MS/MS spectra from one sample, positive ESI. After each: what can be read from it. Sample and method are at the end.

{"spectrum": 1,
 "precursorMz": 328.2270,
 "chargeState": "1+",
 "peaks": [[69.0709,2,"C5H9+"],[79.0543,2,"C6H7+"],[91.0546,3,"C7H7+"],[93.0699,3,"C7H9+"],[103.0546,3,"C8H7+"],[105.0703,3,"C8H9+"],[107.0494,2,"C7H7O+"],[107.0857,3,"C8H11+"],[121.1012,3,"C9H13+"],[131.0493,4,"C9H7O+"],[136.1122,28,"C9H14N+"],[137.1201,2],[150.1277,16,"C10H16N+"],[163.1480,4,"C12H19+"],[164.1428,4],[178.1591,24,"C12H20N+"],[179.1675,8],[180.1749,3,"C12H22N+"],[198.1285,2,"C14H16N+"],[208.1329,6,"C12H18NO2+"],[215.0166,2],[218.2145,8],[256.1336,5,"C16H18NO2+ (C5H12 lost)"],[282.0593,5],[284.1648,7,"C18H22NO2+ (C3H8 lost)"],[298.1798,13],[303.3372,3],[328.2271,100,"C21H30NO2+ precursor"]]}
Assignment: C21H30NO2+; most likely C21H29NO2 as [M+H]+. No structure assigned. Retention 258 s.

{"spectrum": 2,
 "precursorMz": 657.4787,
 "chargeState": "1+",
 "peaks": [[57.0342,7,"C3H5O+"],[59.0499,100,"C3H7O+"],[89.0603,4],[117.0911,17,"C6H13O2+"],[219.0744,16],[513.2029,4],[521.4863,4],[655.0413,6]]}
Assignment: Best structure, with high confidence: PPG (11), CC(O)COC(C)COC(C)COC(C)COC(C)COC(C)COC(C)COC(C)COC(C)COC(C)COC(C)CO (C33H68O12, [M+H]+). Likely class: Organooxygen compounds. Retention 259 s.
Possible structures for C33H68O12 [M+H]+ (probability): PPG (11), CC(O)COC(C)COC(C)COC(C)COC(C)COC(C)COC(C)COC(C)COC(C)COC(C)COC(C)CO (0.94); other (0.06)

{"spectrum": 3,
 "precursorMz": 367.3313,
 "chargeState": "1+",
 "peaks": [[55.0549,2],[57.0705,1],[67.0547,2],[69.0705,3],[81.0702,4,"C6H9+"],[83.0860,5,"C6H11+"],[93.0702,3],[107.0858,2],[110.0256,1],[110.0965,2],[121.1016,2],[149.1326,6,"C11H17+"],[158.9285,2],[166.1586,11,"C11H20N+"],[183.1857,100,"C11H23N2+"],[184.1693,14,"C11H22NO+"],[217.1331,10],[275.0580,8],[292.2415,2],[303.3329,2],[349.1456,8],[349.3215,66,"C22H41N2O+ (H2O lost)"],[354.0878,2],[367.3320,83,"C22H43N2O2+ precursor"]]}
Assignment: Composition C22H43N2O2+; not identified further. Retention 261 s.

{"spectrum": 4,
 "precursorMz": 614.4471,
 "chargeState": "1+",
 "peaks": [[52.0478,4],[57.0341,16,"C3H5O+"],[59.0498,100,"C3H7O+"],[69.0704,5,"C5H9+"],[97.0651,8,"C6H9O+"],[99.0817,5],[115.0756,58,"C6H11O2+"],[117.0911,23,"C6H13O2+"],[247.1670,4],[285.0710,4],[303.3179,7],[303.3500,6]]}
Assignment: C30H64NO11+; most likely C30H60O11 as [M+NH4]+. No structure assigned. Likely class: Organooxygen compounds. Retention 261 s.
Possible structures for C30H60O11 [M+NH4]+ (probability): CC(O)COC(C)COC(C)COC(C)COC(C)COC(C)COC(C)COC(C)COC(C)COCC1CO1 (in silico) (0.16); CC(CO)OCC(C)OCC(C)OCC(C)OCC(C)OCC(C)OCC(C)OCC(C)OCC(C)OCC1CO1 (in silico) (0.06); other (0.78)

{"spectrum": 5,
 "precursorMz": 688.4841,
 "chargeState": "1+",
 "peaks": [[57.0342,8,"C3H5O+"],[59.0499,100,"C3H7O+"],[117.0917,21,"C6H13O2+"],[131.0703,29,"C6H11O3+"],[172.0498,4],[303.3302,10],[306.7085,4],[476.4142,5]]}
Assignment: C33H70NO13+; most likely C33H66O13 as [M+NH4]+. No structure assigned. Retention 264 s.

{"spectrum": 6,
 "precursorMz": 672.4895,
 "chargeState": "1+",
 "peaks": [[54.9833,3],[57.0342,13,"C3H5O+"],[59.0498,100,"C3H7O+"],[69.0704,4],[74.0970,4],[97.0651,14,"C6H9O+"],[113.0593,3],[115.0755,57,"C6H11O2+"],[117.0913,24,"C6H13O2+"],[146.9016,3],[163.1651,4],[175.1329,5,"C9H19O3+"],[246.8103,4],[303.3349,7],[554.7990,4]]}
Assignment: C33H70NO12+; most likely C33H66O12 as [M+NH4]+. No structure assigned. Retention 280 s.
Possible structures for C33H66O12 [M+NH4]+ (probability): CC(O)COC(C)COC(C)COC(C)COC(C)COC(C)COC(C)COC(C)COC(C)COC(C)COCC1CO1 (in silico) (0.08); CC(CO)OCC(C)OCC(C)OCC(C)OCC(C)OCC(C)OCC(C)OCC(C)OCC(C)OCC(C)OCC1CO1 (in silico) (0.03); other (0.89)

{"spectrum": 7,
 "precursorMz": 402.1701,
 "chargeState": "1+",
 "peaks": [[59.0742,1],[103.0547,2,"C8H7+"],[105.0705,2,"C8H9+"],[163.1642,1],[173.9701,1],[224.0690,2],[225.0783,20,"C14H11NO2+•"],[238.0865,3,"C15H12NO2+"],[254.1183,4,"C16H16NO2+"],[282.0758,4],[283.0840,6,"C16H13NO4+•"],[283.2628,3],[288.2683,3],[296.0909,4],[303.3241,4],[314.1162,1],[328.1315,3],[356.1644,8,"C24H22NO2+ (CH2O2 lost)"],[362.6644,1],[402.1703,100,"C25H24NO4+ precursor"]]}
Assignment: C25H24NO4+; most likely C25H23NO4 as [M+H]+. No structure assigned. Retention 306 s.

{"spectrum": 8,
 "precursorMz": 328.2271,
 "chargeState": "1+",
 "peaks": [[57.0705,3],[69.0705,4,"C5H9+"],[73.0291,3],[79.0548,8,"C6H7+"],[81.0703,4,"C6H9+"],[91.0547,13,"C7H7+"],[93.0703,29,"C7H9+"],[95.0858,4,"C7H11+"],[103.0547,5,"C8H7+"],[105.0702,11,"C8H9+"],[107.0859,38,"C8H11+"],[109.1015,4,"C8H13+"],[120.0811,16,"C8H10N+"],[121.1014,48,"C9H13+"],[122.0962,5,"C8H12N+"],[131.0493,5,"C9H7O+"],[132.0810,5,"C9H10N+"],[135.1171,14,"C10H15+"],[136.1122,29,"C9H14N+"],[137.1197,14],[150.1277,53,"C10H16N+"],[151.1356,7],[163.1482,93,"C12H19+"],[164.1435,42,"C11H18N+"],[165.1641,3],[166.0859,9,"C9H12NO2+"],[178.1596,4,"C12H20N+"],[179.1669,84],[180.1744,7,"C12H22N+"],[194.1179,4,"C11H16NO2+"],[208.1337,4,"C12H18NO2+"],[240.1742,8],[282.2216,22,"C20H28N+ (CH2O2 lost)"],[286.1808,4],[303.3394,4],[328.2269,100,"C21H30NO2+ precursor"]]}
Assignment: C21H30NO2+; most likely C21H29NO2 as [M+H]+. No structure assigned. Retention 309 s.

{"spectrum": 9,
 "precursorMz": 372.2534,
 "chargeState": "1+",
 "peaks": [[55.0550,10,"C4H7+"],[57.0706,12,"C4H9+"],[73.0655,5,"C4H9O+"],[79.0548,6,"C6H7+"],[87.0810,42,"C5H11O+"],[91.0547,8,"C7H7+"],[93.0705,6,"C7H9+"],[103.0547,38,"C8H7+"],[105.0702,7,"C8H9+"],[107.0495,25,"C7H7O+"],[120.0810,5,"C8H10N+"],[121.0888,5],[129.1276,10,"C8H17O+"],[131.0493,55,"C9H7O+"],[133.1013,5,"C10H13+"],[137.0962,5,"C9H13O+"],[138.1280,4,"C9H16N+"],[149.0598,19,"C9H9O2+"],[162.1278,5,"C11H16N+"],[165.1274,10,"C11H17O+"],[180.1384,25,"C11H18NO+"],[191.1670,5],[192.1748,18,"C13H22N+"],[194.1541,13,"C12H20NO+"],[207.1745,18,"C14H23O+"],[208.1697,10,"C13H22NO+"],[274.1443,5,"C16H20NO3+ (C7H14 lost)"],[282.1487,5],[286.1438,12,"C17H20NO3+ (C6H14 lost)"],[286.1802,8,"C18H24NO2+ (C5H10O lost)"],[294.2224,6,"C21H28N+ (C2H6O3 lost)"],[298.1804,12,"C19H24NO2+ (C4H10O lost)"],[300.1594,5,"C18H22NO3+ (C5H12 lost)"],[328.1905,7],[340.2271,61,"C22H30NO2+ (CH4O lost)"],[372.2533,100,"C23H34NO3+ precursor"]]}
Assignment: C23H34NO3+; most likely C23H33NO3 as [M+H]+. No structure assigned. Likely class: Carboxylic acids and derivatives. Retention 330 s.

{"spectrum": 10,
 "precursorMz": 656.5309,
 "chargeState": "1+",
 "peaks": [[55.0549,6,"C4H7+"],[57.0342,17,"C3H5O+"],[57.0706,100,"C4H9+"],[59.0500,38,"C3H7O+"],[69.0703,7,"C5H9+"],[71.0062,4],[71.0862,96,"C5H11+"],[73.0655,15,"C4H9O+"],[74.0970,44],[83.0860,11,"C6H11+"],[85.1017,91,"C6H13+"],[87.0446,9,"C4H7O2+"],[87.0811,8,"C5H11O+"],[89.0602,70],[97.1020,6,"C7H13+"],[99.1174,17,"C7H15+"],[117.0916,20,"C6H13O2+"],[133.0860,12],[141.1641,10,"C10H21+"],[177.1112,6],[185.1898,11,"C12H25O+"],[219.0646,14],[471.2978,5],[489.4222,5],[551.6395,5]]}
Assignment: Composition C34H74NO10+; not identified further. Likely class: Organooxygen compounds. Retention 336 s.

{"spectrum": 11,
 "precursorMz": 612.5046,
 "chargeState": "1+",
 "peaks": [[52.0066,2],[55.0549,4],[57.0341,3],[57.0706,36,"C4H9+"],[59.0498,25,"C3H7O+"],[69.0705,3],[71.0862,41,"C5H11+"],[73.0291,2],[73.0654,7,"C4H9O+"],[74.0971,21],[83.0859,6,"C6H11+"],[85.1017,35,"C6H13+"],[87.0446,9,"C4H7O2+"],[89.0602,100],[97.1018,3],[99.1173,3],[107.0705,4],[117.0916,6,"C6H13O2+"],[129.0912,3],[131.1071,13,"C7H15O2+"],[147.1018,2],[218.2351,3],[218.2539,11],[229.2163,4,"C14H29O2+"],[274.1169,2],[287.2561,4],[455.2034,2]]}
Assignment: Composition C32H70NO9+; not identified further. Retention 337 s.

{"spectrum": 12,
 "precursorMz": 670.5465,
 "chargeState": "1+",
 "peaks": [[57.0706,100,"C4H9+"],[59.0499,45,"C3H7O+"],[69.0704,4],[71.0862,92,"C5H11+"],[74.0970,31],[83.0863,4],[85.1018,66,"C6H13+"],[87.0443,4],[89.0603,32],[99.1171,10,"C7H15+"],[113.1325,6,"C8H17+"],[117.0913,14,"C6H13O2+"],[127.1486,5,"C9H19+"],[133.0863,16],[179.9895,4],[239.1492,6,"C10H23O6+"],[303.3249,11],[434.5099,4]]}
Assignment: Composition C35H76NO10+; not identified further. Likely class: Organooxygen compounds. Retention 351 s.

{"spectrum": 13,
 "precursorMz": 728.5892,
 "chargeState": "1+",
 "peaks": [[57.0706,100,"C4H9+"],[59.0498,38,"C3H7O+"],[71.0861,84,"C5H11+"],[73.0655,5,"C4H9O+"],[74.0970,51],[83.0862,4,"C6H11+"],[85.1016,56,"C6H13+"],[89.0603,43],[99.1172,9,"C7H15+"],[113.1326,6,"C8H17+"],[117.0912,16,"C6H13O2+"],[127.1482,6,"C9H19+"],[133.0858,12],[303.3330,15],[373.3020,4],[467.5227,5],[478.7116,4],[491.8655,5],[720.1775,5]]}
Assignment: Composition C38H82NO11+; not identified further. Likely class: Organooxygen compounds. Retention 357 s.

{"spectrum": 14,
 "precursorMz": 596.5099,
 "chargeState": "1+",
 "peaks": [[52.0756,2],[54.9064,2],[57.0706,34,"C4H9+"],[69.0706,3],[71.0861,34,"C5H11+"],[73.0655,8,"C4H9O+"],[74.0971,13],[83.0862,6,"C6H11+"],[85.1017,25,"C6H13+"],[87.0448,4],[89.0602,100],[97.1019,7,"C7H13+"],[99.1173,4],[107.0708,3],[111.1170,2],[113.1333,2],[117.0910,4],[124.8556,2],[130.0868,2],[133.0861,34],[177.1131,8],[217.1814,4,"C12H25O3+"],[217.2070,12],[303.3261,4]]}
Assignment: C32H70NO8+; most likely C32H66O8 as [M+NH4]+. No structure assigned. Likely class: Organooxygen compounds. Retention 365 s.
Possible structures for C32H66O8 [M+NH4]+ (probability): CCCCCCCCCCCCCCCCCCOCCOCCOCCOCCOCCOCCOCCO (0.51); other (0.49)

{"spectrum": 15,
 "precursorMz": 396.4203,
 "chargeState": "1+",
 "peaks": [[55.0549,6,"C4H7+"],[57.0707,27,"C4H9+"],[60.9345,2],[69.0705,16,"C5H9+"],[71.0864,15,"C5H11+"],[71.0901,4],[76.9163,3],[84.0810,4,"C5H10N+"],[85.1020,7,"C6H13+"],[144.1381,19,"C8H18NO+"],[151.1707,3],[219.0320,12],[378.4086,6],[396.4196,100,"C26H54NO+ precursor"]]}
Assignment: Composition C26H54NO+; not identified further. Retention 440 s.

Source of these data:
Organism listed for the study: Staphylococcus
Mass spectrometer: Q Exactive HF
Preparation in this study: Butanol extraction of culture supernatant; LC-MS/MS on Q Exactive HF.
Study: Staphylococcus epidermidis antimicrobial peptides and heterologous BGC knockout
Tags: Antimicrobial Peptides, Non-targeted Metabolomics
